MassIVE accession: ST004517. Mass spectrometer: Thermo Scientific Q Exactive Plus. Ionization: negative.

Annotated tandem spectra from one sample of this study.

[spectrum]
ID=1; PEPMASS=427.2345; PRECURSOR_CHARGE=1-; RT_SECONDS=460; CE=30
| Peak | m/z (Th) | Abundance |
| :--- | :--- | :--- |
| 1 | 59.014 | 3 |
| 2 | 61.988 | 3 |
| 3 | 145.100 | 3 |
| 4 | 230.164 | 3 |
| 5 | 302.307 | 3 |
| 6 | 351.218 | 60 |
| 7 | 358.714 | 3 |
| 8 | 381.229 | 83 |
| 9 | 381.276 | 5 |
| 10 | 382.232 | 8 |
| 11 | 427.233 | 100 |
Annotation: Ion formula C22H35O8-; adduct and structure open.
Annotated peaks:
- 351.218 C20H31O5- (loss of C2H4O3)
- 381.229 C21H33O6- (loss of CH2O2)
- 427.233 C22H35O8- (precursor)

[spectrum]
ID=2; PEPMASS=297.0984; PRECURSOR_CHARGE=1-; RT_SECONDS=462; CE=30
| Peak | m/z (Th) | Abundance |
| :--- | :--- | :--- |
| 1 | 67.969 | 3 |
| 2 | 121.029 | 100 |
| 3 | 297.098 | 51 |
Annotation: Ion C14H17O7-, likely [M-H]- of C14H18O7; structure open. Class: Benzene and substituted derivatives.
Chance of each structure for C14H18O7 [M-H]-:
- 4-[2-[2-(2-hydroxyethoxy)ethoxy]ethoxycarbonyl]benzoic acid, O=C(O)c1ccc(C(=O)OCCOCCOCCO)cc1, p=49%
- 3-[2-[2-(2-hydroxyethoxy)ethoxy]ethoxycarbonyl]benzoic acid, O=C(O)c1cccc(C(=O)OCCOCCOCCO)c1, p=12%
- none of these, p=39%
Annotated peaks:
- 121.029 C7H5O2- (loss of C7H12O5)
- 297.098 C14H17O7- (precursor)

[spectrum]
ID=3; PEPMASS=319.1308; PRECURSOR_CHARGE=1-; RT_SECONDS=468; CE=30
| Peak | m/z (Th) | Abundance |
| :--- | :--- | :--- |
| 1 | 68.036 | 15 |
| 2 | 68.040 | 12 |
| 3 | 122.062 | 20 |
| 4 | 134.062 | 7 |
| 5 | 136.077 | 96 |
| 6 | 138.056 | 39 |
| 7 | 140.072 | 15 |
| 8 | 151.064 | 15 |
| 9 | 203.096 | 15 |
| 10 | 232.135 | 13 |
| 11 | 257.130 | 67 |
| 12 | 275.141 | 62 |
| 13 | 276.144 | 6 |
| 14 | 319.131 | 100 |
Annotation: Ion C16H19N2O5-, likely [M-H]- of C16H20N2O5; structure open.
Annotated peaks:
- 122.062 C7H8NO- (loss of C9H11NO4)
- 134.062 C8H8NO- (loss of C8H11NO4)
- 136.077 C8H10NO- (loss of C8H9NO4)
- 138.056 C7H8NO2- (loss of C9H11NO3)
- 140.072 C7H10NO2- (loss of C9H9NO3)
- 151.064 C8H9NO2-•
- 203.096 C12H13NO2-•
- 232.135 C14H18NO2- (loss of C2HNO3)
- 257.130 C15H17N2O2- (loss of CH2O3)
- 275.141 C15H19N2O3- (loss of CO2)
- 319.131 C16H19N2O5- (precursor)

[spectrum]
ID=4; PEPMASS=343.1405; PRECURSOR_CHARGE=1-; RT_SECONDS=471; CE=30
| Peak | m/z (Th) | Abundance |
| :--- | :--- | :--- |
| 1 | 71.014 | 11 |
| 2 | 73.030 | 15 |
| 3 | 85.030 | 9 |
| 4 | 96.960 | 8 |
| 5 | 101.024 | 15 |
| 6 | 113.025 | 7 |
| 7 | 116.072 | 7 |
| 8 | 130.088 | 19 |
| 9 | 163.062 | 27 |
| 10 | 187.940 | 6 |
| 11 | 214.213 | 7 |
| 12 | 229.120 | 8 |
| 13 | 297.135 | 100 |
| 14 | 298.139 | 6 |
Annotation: Ion formula C16H23O8-; adduct and structure open.
Annotated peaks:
- 71.014 C3H3O2-
- 73.030 C3H5O2-
- 85.030 C4H5O2-
- 101.024 C4H5O3-
- 113.025 C5H5O3-
- 163.062 C6H11O5- (loss of C10H12O3)
- 297.135 C15H21O6- (loss of CH2O2)

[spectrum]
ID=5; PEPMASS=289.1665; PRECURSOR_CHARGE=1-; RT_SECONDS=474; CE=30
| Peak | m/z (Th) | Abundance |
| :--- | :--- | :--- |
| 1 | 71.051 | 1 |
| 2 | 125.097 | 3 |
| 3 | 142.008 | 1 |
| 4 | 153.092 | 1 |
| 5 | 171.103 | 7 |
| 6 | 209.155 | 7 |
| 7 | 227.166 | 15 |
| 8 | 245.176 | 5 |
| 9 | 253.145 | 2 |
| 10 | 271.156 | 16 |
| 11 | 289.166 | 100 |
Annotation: Ion C14H25O6-, likely [M-H]- of C14H26O6; structure open. Class: Fatty Acyls.
Chance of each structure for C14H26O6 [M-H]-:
- 5,6-dihydroxytetradecanedioic acid, O=C(O)CCCCCCCC(O)C(O)CCCC(=O)O, p=43%
- none of these, p=57%
Annotated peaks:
- 71.051 C4H7O-
- 125.097 C8H13O- (loss of C6H12O5)
- 153.092 C9H13O2- (loss of C5H12O4)
- 171.103 C9H15O3- (loss of C5H10O3)
- 209.155 C13H21O2- (loss of CH4O4)
- 227.166 C13H23O3- (loss of CH2O3)
- 245.176 C13H25O4- (loss of CO2)
- 253.145 C14H21O4- (loss of 2 H2O)
- 271.156 C14H23O5- (loss of H2O)
- 289.166 C14H25O6- (precursor)

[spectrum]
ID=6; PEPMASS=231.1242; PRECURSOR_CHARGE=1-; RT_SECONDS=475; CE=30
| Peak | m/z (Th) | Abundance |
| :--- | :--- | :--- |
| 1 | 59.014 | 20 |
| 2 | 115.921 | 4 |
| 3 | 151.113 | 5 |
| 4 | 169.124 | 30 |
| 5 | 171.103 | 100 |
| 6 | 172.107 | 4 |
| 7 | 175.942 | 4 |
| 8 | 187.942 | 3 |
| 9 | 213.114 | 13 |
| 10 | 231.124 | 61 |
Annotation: Ion formula C11H19O5-; adduct and structure open.
Annotated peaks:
- 59.014 C2H3O2- (loss of C9H16O3)
- 151.113 C10H15O- (loss of CH4O4)
- 169.124 C10H17O2- (loss of CH2O3)
- 171.103 C9H15O3- (loss of C2H4O2)
- 213.114 C11H17O4- (loss of H2O)
- 231.124 C11H19O5- (precursor)

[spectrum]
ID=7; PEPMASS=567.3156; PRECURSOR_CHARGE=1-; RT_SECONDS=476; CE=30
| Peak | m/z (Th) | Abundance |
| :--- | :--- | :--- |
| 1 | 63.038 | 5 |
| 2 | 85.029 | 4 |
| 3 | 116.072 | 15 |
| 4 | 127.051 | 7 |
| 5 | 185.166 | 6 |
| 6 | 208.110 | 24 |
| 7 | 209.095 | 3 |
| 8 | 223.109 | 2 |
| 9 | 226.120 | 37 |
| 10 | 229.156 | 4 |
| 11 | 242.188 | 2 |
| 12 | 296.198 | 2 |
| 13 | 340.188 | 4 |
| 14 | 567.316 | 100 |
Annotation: Ion C26H43N6O8-, likely [M-H]- of C26H44N6O8; structure open.
Annotated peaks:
- 85.029 C4H5O2-
- 116.072 C5H10NO2-
- 127.051 C5H7N2O2-
- 185.166 C10H21N2O-
- 208.110 C10H14N3O2-
- 223.109 C11H15N2O3-
- 226.120 C10H16N3O3-
- 229.156 C11H21N2O3-
- 242.188 C12H24N3O2-
- 296.198 C15H26N3O3-
- 340.188 C16H26N3O5-
- 567.316 C26H43N6O8- (precursor)

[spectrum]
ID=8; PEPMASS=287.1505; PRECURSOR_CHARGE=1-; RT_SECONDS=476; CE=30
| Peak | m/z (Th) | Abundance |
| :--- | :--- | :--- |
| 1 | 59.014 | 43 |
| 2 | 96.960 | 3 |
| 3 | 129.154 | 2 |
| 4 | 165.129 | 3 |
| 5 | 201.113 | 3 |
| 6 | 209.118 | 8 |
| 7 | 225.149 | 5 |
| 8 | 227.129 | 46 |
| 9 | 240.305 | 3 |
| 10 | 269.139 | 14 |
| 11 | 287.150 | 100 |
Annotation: Ion formula C14H23O6-; adduct and structure open.
Annotated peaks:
- 59.014 C2H3O2-
- 165.129 C11H17O- (loss of C3H6O5)
- 201.113 C10H17O4- (loss of C4H6O2)
- 209.118 C12H17O3- (loss of C2H6O3)
- 225.149 C13H21O3- (loss of CH2O3)
- 227.129 C12H19O4- (loss of C2H4O2)
- 269.139 C14H21O5- (loss of H2O)
- 287.150 C14H23O6- (precursor)

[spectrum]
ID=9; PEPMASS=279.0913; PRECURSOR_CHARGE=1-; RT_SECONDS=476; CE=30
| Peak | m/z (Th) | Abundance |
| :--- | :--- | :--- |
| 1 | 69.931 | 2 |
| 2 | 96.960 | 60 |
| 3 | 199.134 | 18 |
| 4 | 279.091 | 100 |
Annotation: Ion C11H19O6S-, likely [M-H]- of C11H20O6S; structure open.
Annotated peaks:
- 96.960 HO4S- (loss of C11H18O2)
- 199.134 C11H19O3- (loss of SO3)
- 279.091 C11H19O6S- (precursor)

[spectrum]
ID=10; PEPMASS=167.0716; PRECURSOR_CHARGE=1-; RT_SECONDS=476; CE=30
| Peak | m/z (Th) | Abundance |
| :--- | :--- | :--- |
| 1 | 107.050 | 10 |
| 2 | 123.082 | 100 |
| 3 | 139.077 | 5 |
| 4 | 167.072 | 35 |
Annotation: Ion C9H11O3-, likely [M-H]- of C9H12O3; structure open.
Annotated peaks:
- 107.050 C7H7O- (loss of C2H4O2)
- 123.082 C8H11O- (loss of CO2)
- 139.077 C8H11O2- (loss of CO)
- 167.072 C9H11O3- (precursor)

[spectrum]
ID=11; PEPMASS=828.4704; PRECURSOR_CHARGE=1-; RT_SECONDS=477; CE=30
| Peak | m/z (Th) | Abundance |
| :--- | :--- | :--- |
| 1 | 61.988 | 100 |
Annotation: Unassigned.

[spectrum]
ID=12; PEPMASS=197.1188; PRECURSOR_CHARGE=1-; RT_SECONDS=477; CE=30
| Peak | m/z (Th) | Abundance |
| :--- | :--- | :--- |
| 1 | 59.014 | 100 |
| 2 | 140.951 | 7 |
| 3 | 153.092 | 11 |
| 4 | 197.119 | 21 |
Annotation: Ion C11H17O3-, likely [M-H]- of C11H18O3; structure open.
Chance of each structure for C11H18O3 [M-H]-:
- 2-(2-butyl-3-oxocyclopentyl)acetic acid, CCCCC1C(=O)CCC1CC(=O)O, p=7%
- CC1(C)C2CCC(O)(CC(=O)O)C1C2, p=4%
- none of these, p=89%
Annotated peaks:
- 59.014 C2H3O2- (loss of C9H14O)
- 153.092 C9H13O2- (loss of C2H4O)
- 197.119 C11H17O3- (precursor)

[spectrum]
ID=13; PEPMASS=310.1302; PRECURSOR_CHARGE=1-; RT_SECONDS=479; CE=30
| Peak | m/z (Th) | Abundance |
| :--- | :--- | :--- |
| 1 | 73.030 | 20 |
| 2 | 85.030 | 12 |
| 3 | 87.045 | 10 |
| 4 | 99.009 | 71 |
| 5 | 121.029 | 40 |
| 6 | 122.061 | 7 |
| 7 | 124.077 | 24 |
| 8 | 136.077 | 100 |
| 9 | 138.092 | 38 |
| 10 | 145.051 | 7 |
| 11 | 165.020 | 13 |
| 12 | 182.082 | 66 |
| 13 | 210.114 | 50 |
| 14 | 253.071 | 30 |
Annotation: Ion C15H20NO6-, likely [M-H]- of C15H21NO6; structure open.
Annotated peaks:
- 73.030 C3H5O2-
- 85.030 C4H5O2-
- 87.045 C4H7O2-
- 99.009 C4H3O3-
- 121.029 C7H5O2- (loss of C8H15NO4)
- 122.061 C7H8NO- (loss of C8H12O5)
- 124.077 C7H10NO- (loss of C8H10O5)
- 136.077 C8H10NO- (loss of C7H10O5)
- 138.092 C8H12NO- (loss of C7H8O5)
- 145.051 C6H9O4- (loss of C9H11NO2)
- 165.020 C8H5O4- (loss of C7H15NO2)
- 182.082 C9H12NO3- (loss of C6H8O3)
- 210.114 C11H16NO3- (loss of C4H4O3)
- 253.071 C12H13O6- (loss of C3H7N)

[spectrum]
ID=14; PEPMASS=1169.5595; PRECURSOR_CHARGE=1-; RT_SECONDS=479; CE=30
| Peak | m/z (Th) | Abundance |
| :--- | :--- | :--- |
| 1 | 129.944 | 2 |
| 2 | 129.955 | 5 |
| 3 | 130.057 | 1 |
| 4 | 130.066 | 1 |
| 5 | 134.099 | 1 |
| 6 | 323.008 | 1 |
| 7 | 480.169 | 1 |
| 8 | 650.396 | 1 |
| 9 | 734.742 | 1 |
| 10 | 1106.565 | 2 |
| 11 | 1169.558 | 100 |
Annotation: Not annotated.

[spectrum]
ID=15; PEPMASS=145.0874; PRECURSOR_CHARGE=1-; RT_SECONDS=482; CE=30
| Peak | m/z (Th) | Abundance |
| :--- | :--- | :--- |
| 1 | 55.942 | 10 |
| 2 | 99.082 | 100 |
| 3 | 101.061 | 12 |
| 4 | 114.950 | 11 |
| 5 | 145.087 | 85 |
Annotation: Ion formula C7H13O3-; adduct and structure open.
Annotated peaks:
- 99.082 C6H11O- (loss of CH2O2)
- 101.061 C5H9O2- (loss of C2H4O)
- 145.087 C7H13O3- (precursor)

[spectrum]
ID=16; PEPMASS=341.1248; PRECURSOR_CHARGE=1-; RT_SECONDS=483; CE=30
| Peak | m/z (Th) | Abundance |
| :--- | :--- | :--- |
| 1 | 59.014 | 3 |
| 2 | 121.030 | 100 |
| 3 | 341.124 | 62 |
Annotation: Ion C16H21O8-, likely [M-H]- of C16H22O8; structure open.
Chance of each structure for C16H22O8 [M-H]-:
- O=C(O)c1ccc(C(=O)OCCOCCOCCOCCO)cc1 (in silico), p=15%
- bis[2-(2-hydroxyethoxy)ethyl] benzene-1,4-dicarboxylate, O=C(OCCOCCO)c1ccc(C(=O)OCCOCCO)cc1, p=5%
- O=C(O)c1cccc(C(=O)OCCOCCOCCOCCO)c1 (in silico), p=3%
- none of these, p=77%
Annotated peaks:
- 121.030 C7H5O2-
- 341.124 C16H21O8- (precursor)

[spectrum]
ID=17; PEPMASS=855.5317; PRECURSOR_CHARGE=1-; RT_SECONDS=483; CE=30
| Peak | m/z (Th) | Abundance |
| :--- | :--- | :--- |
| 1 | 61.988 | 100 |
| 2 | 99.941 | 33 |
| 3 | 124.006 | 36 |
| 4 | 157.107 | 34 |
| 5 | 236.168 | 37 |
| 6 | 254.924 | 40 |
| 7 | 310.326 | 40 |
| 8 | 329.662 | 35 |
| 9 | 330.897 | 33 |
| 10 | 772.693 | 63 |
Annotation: No confident match or formula.

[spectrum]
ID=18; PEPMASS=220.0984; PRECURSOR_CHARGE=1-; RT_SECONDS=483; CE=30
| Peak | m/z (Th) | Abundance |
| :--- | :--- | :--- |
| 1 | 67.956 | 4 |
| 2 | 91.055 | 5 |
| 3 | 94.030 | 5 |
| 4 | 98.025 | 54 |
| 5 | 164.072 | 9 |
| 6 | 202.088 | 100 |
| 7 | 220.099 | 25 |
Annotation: Ion C12H14NO3-, likely [M-H]- of C12H15NO3; structure open.
Chance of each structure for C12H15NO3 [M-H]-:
- O=C(O)CCC(=O)NCCc1ccccc1, p=42%
- none of these, p=58%
Annotated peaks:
- 91.055 C7H7- (loss of C5H7NO3)
- 94.030 C5H4NO- (loss of C7H10O2)
- 98.025 C4H4NO2- (loss of C8H10O)
- 164.072 C9H10NO2- (loss of C3H4O)
- 202.088 C12H12NO2- (loss of H2O)
- 220.099 C12H14NO3- (precursor)

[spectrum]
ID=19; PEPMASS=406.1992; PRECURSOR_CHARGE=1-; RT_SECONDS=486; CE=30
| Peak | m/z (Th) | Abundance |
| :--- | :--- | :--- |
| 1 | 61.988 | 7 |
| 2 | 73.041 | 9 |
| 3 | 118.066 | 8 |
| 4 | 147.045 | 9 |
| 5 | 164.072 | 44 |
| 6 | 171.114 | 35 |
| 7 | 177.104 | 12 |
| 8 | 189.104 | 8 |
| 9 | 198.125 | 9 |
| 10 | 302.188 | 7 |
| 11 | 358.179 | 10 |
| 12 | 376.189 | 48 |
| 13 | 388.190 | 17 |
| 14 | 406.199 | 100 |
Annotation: Ion formula C20H28N3O6-; adduct and structure open.
Annotated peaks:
- 73.041 C2H5N2O-
- 118.066 C8H8N-
- 147.045 C9H7O2-
- 164.072 C9H10NO2-
- 171.114 C8H15N2O2-
- 177.104 C10H13N2O-
- 189.104 C11H13N2O-
- 198.125 C9H16N3O2-
- 376.189 C19H26N3O5- (loss of CH2O)
- 406.199 C20H28N3O6- (precursor)

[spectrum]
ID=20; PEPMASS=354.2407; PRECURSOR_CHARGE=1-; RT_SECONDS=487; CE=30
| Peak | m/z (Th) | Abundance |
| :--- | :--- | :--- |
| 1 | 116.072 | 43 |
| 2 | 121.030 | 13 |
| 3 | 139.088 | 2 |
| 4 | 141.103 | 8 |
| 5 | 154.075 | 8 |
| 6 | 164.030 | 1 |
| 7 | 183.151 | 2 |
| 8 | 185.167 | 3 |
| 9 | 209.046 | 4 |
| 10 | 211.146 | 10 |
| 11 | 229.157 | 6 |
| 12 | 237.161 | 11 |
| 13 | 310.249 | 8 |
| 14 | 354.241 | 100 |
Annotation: Ion formula C18H32N3O4-; adduct and structure open.
Annotated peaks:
- 116.072 C5H10NO2-
- 121.030 C7H5O2-
- 139.088 C7H11N2O-
- 141.103 C7H13N2O-
- 154.075 C7H10N2O2-•
- 183.151 C10H19N2O- (loss of C8H13NO3)
- 185.167 C10H21N2O- (loss of C8H11NO3)
- 211.146 C11H19N2O2- (loss of C7H13NO2)
- 237.161 C13H21N2O2- (loss of C5H11NO2)
- 310.249 C17H32N3O2- (loss of CO2)
- 354.241 C18H32N3O4- (precursor)

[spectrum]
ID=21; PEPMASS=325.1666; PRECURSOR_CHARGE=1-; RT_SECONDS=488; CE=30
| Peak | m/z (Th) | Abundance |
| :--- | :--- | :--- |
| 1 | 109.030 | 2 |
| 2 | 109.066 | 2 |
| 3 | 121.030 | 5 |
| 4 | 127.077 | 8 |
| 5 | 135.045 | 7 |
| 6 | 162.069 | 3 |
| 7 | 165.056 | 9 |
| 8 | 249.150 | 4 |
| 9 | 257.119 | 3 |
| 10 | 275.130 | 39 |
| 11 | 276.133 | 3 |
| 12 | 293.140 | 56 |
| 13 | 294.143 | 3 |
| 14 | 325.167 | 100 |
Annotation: Ion C17H25O6-, likely [M-H]- of C17H26O6; structure open.
Annotated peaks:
- 121.030 C7H5O2-
- 127.077 C7H11O2- (loss of C10H14O4)
- 135.045 C8H7O2- (loss of C9H18O4)
- 165.056 C9H9O3- (loss of C8H16O3)
- 249.150 C15H21O3- (loss of C2H4O3)
- 257.119 C16H17O3- (loss of CH8O3)
- 275.130 C16H19O4- (loss of CH6O2)
- 293.140 C16H21O5- (loss of CH4O)
- 325.167 C17H25O6- (precursor)

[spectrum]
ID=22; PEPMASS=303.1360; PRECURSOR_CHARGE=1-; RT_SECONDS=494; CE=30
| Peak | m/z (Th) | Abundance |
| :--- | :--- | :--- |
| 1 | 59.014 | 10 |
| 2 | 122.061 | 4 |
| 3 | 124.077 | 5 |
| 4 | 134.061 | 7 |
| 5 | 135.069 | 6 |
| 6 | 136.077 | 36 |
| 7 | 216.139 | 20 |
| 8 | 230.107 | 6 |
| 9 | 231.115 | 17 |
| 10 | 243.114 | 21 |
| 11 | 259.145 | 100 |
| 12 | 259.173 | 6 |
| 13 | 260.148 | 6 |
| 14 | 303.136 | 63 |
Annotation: Ion formula C16H19N2O4-; adduct and structure open.
Annotated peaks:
- 59.014 C2H3O2-
- 124.077 C7H10NO- (loss of C9H9NO3)
- 134.061 C8H8NO- (loss of C8H11NO3)
- 136.077 C8H10NO- (loss of C8H9NO3)
- 216.139 C14H18NO- (loss of C2HNO3)
- 243.114 C14H15N2O2- (loss of C2H4O2)
- 259.145 C15H19N2O2- (loss of CO2)
- 303.136 C16H19N2O4- (precursor)

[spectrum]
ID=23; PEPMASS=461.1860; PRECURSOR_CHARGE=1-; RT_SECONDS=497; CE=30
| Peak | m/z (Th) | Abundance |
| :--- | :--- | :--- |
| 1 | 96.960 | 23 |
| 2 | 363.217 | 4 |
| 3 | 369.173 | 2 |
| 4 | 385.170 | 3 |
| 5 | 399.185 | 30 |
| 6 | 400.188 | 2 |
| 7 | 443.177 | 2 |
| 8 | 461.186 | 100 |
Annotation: Ion C21H33O9S-, likely [M-H]- of C21H34O9S; structure open.
Annotated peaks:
- 96.960 HO4S-
- 363.217 C21H31O5- (loss of H2O4S)
- 369.173 C19H29O5S- (loss of C2H4O4)
- 385.170 C19H29O6S- (loss of C2H4O3)
- 399.185 C20H31O6S- (loss of CH2O3)
- 461.186 C21H33O9S- (precursor)

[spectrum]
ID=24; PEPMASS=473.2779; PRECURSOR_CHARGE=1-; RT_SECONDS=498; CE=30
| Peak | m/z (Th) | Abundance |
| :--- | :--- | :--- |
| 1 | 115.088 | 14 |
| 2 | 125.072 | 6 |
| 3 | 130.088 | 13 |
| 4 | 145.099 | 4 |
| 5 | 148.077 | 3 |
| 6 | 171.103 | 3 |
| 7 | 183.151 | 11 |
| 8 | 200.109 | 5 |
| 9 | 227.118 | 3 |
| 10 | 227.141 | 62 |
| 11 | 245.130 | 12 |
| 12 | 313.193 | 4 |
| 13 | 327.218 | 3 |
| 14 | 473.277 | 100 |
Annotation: Ion C25H37N4O5-, likely [M-H]- of C25H38N4O5; structure open. Class: Polypeptides.
Chance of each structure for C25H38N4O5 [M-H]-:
- CC(C)CC(NC(=O)C1CCCN1C(=O)C(Cc1ccccc1)NC(=O)C(N)C(C)C)C(=O)O (in silico), p=10%
- CCC(C)C(NC(=O)C1CCCN1C(=O)C(Cc1ccccc1)NC(=O)C(N)C(C)C)C(=O)O (in silico), p=9%
- none of these, p=81%
Annotated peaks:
- 115.088 C5H11N2O-
- 125.072 C6H9N2O-
- 130.088 C6H12NO2-
- 145.099 C6H13N2O2-
- 148.077 C9H10NO-
- 171.103 C9H15O3-
- 183.151 C10H19N2O-
- 200.109 C13H14NO-
- 227.141 C11H19N2O3-
- 245.130 C14H17N2O2-
- 313.193 C19H25N2O2- (loss of C6H12N2O3)
- 473.277 C25H37N4O5- (precursor)

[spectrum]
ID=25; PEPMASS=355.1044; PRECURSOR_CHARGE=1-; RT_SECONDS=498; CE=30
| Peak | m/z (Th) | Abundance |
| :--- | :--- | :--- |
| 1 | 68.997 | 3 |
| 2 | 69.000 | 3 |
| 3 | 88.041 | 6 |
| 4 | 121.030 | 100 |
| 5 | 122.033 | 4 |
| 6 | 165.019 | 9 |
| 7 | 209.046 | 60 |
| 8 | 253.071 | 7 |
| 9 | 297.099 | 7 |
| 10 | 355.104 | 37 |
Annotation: Ion C16H19O9-, likely [M-H]- of C16H20O9; structure open.
Chance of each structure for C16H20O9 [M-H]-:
- O=C(O)COCCOCCOC(=O)c1ccc(C(=O)OCCO)cc1 (in silico), p=14%
- none of these, p=86%
Annotated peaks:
- 121.030 C7H5O2-
- 165.019 C8H5O4- (loss of C8H14O5)
- 209.046 C10H9O5- (loss of C6H10O4)
- 253.071 C12H13O6- (loss of C4H6O3)
- 297.099 C14H17O7- (loss of C2H2O2)
- 355.104 C16H19O9- (precursor)

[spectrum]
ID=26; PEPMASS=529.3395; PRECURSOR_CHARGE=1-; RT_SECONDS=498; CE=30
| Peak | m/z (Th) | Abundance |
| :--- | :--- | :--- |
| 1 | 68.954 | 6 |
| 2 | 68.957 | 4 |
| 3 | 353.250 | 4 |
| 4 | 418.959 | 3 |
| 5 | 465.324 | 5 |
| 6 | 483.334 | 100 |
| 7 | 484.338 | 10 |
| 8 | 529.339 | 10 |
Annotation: Ion formula C28H49O9-; adduct and structure open. Class: Steroids and steroid derivatives.
Annotated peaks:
- 483.334 C27H47O7- (loss of CH2O2)
- 529.339 C28H49O9- (precursor)

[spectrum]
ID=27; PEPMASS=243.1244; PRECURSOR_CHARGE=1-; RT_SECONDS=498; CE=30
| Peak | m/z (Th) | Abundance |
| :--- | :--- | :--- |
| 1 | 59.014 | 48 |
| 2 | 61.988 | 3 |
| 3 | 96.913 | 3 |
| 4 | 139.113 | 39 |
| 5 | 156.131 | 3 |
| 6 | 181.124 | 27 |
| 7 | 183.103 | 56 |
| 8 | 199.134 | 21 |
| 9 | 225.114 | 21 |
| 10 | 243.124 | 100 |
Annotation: Ion formula C12H19O5-; adduct and structure open.
Annotated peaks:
- 59.014 C2H3O2- (loss of C10H16O3)
- 139.113 C9H15O- (loss of C3H4O4)
- 181.124 C11H17O2- (loss of CH2O3)
- 183.103 C10H15O3- (loss of C2H4O2)
- 199.134 C11H19O3- (loss of CO2)
- 225.114 C12H17O4- (loss of H2O)
- 243.124 C12H19O5- (precursor)

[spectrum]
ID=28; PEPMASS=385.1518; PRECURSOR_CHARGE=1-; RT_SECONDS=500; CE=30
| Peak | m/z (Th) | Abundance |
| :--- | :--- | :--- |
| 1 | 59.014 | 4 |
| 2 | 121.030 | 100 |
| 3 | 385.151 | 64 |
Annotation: Ion C18H25O9-, likely [M-H]- of C18H26O9; structure open.
Chance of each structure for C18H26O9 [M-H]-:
- O=C(O)c1ccc(C(=O)OCCOCCOCCOCCOCCO)cc1 (in silico), p=11%
- O=C(O)c1ccccc1C(=O)OCCOCCOCCOCCOCCO (in silico), p=7%
- O=C(OCCOCCO)c1ccccc1C(=O)OCCOCCOCCO, p=3%
- none of these, p=79%
Annotated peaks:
- 121.030 C7H5O2-
- 385.151 C18H25O9- (precursor)

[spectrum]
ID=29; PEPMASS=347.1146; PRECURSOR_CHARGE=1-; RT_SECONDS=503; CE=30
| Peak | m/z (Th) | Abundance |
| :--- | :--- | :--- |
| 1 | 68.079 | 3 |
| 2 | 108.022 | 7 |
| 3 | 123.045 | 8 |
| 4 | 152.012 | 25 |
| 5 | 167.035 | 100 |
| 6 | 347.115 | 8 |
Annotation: Ion C18H19O7-, likely [M-H]- of C18H20O7; structure open.
Annotated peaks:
- 123.045 C7H7O2-
- 152.012 C7H4O4-•
- 167.035 C8H7O4- (loss of C10H12O3)
- 347.115 C18H19O7- (precursor)

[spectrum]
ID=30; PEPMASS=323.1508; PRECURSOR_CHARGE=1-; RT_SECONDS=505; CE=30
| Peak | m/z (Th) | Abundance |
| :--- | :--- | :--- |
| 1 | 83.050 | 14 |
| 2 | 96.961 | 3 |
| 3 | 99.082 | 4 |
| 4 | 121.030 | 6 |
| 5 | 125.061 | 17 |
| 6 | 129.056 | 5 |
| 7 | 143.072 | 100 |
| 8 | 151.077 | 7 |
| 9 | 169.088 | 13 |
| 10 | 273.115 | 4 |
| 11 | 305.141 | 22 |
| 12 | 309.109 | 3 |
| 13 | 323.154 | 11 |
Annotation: Ion C17H23O6-, likely [M-H]- of C17H24O6; structure open.
Chance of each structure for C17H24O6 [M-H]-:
- COc1cc(CCC(O)CC(=O)CCCCC(=O)O)ccc1O (in silico), p=11%
- none of these, p=89%
Annotated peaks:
- 83.050 C5H7O-
- 99.082 C6H11O-
- 121.030 C7H5O2-
- 125.061 C7H9O2- (loss of C10H14O4)
- 129.056 C6H9O3- (loss of C11H14O3)
- 143.072 C7H11O3- (loss of C10H12O3)
- 151.077 C9H11O2- (loss of C8H12O4)
- 169.088 C9H13O3- (loss of C8H10O3)

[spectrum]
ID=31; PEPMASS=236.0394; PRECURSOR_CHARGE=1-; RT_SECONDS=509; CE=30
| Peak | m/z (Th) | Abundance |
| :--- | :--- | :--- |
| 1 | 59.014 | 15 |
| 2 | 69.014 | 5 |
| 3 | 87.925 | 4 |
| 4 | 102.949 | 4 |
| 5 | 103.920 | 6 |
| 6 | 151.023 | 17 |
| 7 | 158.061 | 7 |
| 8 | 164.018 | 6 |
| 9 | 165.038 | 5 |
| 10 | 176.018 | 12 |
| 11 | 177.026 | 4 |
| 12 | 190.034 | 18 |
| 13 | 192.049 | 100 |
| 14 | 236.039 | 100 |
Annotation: Ion formula C11H10NO3S-; adduct and structure open.
Annotated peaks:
- 59.014 C2H3O2- (loss of C9H7NOS)
- 151.023 C8H7OS- (loss of C3H3NO2)
- 158.061 C10H8NO- (loss of CH2O2S)
- 164.018 C8H6NOS- (loss of C3H4O2)
- 165.038 C9H9OS- (loss of C2HNO2)
- 176.018 C9H6NOS- (loss of C2H4O2)
- 190.034 C10H8NOS- (loss of CH2O2)
- 192.049 C10H10NOS- (loss of CO2)
- 236.039 C11H10NO3S- (precursor)

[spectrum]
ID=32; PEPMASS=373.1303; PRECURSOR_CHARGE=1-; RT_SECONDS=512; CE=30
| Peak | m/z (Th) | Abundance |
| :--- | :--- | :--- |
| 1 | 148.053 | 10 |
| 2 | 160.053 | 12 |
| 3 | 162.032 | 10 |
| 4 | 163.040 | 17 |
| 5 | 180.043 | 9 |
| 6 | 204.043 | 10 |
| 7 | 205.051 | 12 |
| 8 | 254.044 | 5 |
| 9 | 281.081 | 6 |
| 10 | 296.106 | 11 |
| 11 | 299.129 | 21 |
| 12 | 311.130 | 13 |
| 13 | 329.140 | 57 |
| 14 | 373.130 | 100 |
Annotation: Ion C20H21O7-, likely [M-H]- of C20H22O7; structure open.
Chance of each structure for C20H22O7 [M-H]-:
- Nortrachelogenin, COc1cc(CC2COC(=O)C2(O)Cc2ccc(O)c(OC)c2)ccc1O, p=15%
- isohydroxymatairesinol, COc1cc(CC2C(=O)OC(c3ccc(O)c(OC)c3)C2CO)ccc1O, p=4%
- none of these, p=81%
Annotated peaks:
- 148.053 C9H8O2-•
- 160.053 C10H8O2-•
- 162.032 C9H6O3-•
- 163.040 C9H7O3-
- 180.043 C9H8O4-•
- 204.043 C11H8O4-•
- 205.051 C11H9O4- (loss of C9H12O3)
- 281.081 C17H13O4- (loss of C3H8O3)
- 296.106 C18H16O4-•
- 299.129 C18H19O4- (loss of C2H2O3)
- 329.140 C19H21O5- (loss of CO2)
- 373.130 C20H21O7- (precursor)

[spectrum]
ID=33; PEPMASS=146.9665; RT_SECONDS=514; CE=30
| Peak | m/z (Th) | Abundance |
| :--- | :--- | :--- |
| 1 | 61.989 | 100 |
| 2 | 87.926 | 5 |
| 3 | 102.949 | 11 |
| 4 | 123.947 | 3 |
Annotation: Unassigned.
